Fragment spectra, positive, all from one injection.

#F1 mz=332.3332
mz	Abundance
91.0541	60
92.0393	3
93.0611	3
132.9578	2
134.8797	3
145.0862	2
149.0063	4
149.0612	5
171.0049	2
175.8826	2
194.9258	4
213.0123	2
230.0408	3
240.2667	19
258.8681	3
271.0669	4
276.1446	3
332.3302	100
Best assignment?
Ion formula C23H42N+; adduct and structure open. Likely class: Benzene and substituted derivatives. Confidence 1.00. Eluted at 4.0 min.

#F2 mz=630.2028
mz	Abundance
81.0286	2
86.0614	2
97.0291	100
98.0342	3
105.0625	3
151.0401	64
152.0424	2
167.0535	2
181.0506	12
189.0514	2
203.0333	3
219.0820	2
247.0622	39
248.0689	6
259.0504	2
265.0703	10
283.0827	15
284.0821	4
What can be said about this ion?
[M+NH4]+ of C27H32O16: COc1cc(C(=O)OCC2(O)COC(OC3C(Oc4ccc(C(=O)O)cc4OC)OC(CO)C(O)C3O)C2O)ccc1O, or an isomer much like it. Likely class: Tannins. Confidence 0.96. Eluted at 2.1 min.
Possible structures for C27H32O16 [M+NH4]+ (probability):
- 0.29 COc1cc(C(=O)OCC2(O)COC(OC3C(Oc4ccc(C(=O)O)cc4OC)OC(CO)C(O)C3O)C2O)ccc1O
- 0.04 COC(=O)c1cc(OC2OC(CO)C(O)C(O)C2OC2OCC(O)(COC(=O)c3ccc(O)c(OC)c3)C2O)ccc1O
- 0.67 something else

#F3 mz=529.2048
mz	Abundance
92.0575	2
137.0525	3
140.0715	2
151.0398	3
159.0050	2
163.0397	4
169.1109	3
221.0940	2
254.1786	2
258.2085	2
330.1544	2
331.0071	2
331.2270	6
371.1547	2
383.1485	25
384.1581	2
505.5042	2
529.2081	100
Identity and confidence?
[M+Na]+ of C26H34O10: Icariside E4, COc1cc(C2Oc3c(OC)cc(CCCO)cc3C2CO)ccc1OC1OC(C)C(O)C(O)C1O, or an isomer much like it. Confidence 1.00. Eluted at 2.4 min.
Possible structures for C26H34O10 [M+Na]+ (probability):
- 1.00 Icariside E4, COc1cc(C2Oc3c(OC)cc(CCCO)cc3C2CO)ccc1OC1OC(C)C(O)C(O)C1O
- 0.00 something else

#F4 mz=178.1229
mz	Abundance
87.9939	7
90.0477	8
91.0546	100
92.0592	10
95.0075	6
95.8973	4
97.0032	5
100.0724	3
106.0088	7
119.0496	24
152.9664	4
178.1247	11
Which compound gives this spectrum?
Ion formula C11H16NO+; adduct and structure open. Confidence 0.99. Eluted at 4.3 min.
Possible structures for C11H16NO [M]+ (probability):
- 0.25 (2-formylphenyl)methyl-trimethylazanium, C[N+](C)(C)Cc1ccccc1C=O
- 0.25 (4-formylphenyl)methyl-trimethylazanium, C[N+](C)(C)Cc1ccc(C=O)cc1
- 0.05 trimethyl-(2-oxo-1-phenylethyl)azanium, C[N+](C)(C)C(C=O)c1ccccc1
- 0.05 trimethyl(phenacyl)azanium, C[N+](C)(C)CC(=O)c1ccccc1
- 0.40 something else

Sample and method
Acquired on: Maxis II HD Bruker q-TOF
Run type: standard
Title: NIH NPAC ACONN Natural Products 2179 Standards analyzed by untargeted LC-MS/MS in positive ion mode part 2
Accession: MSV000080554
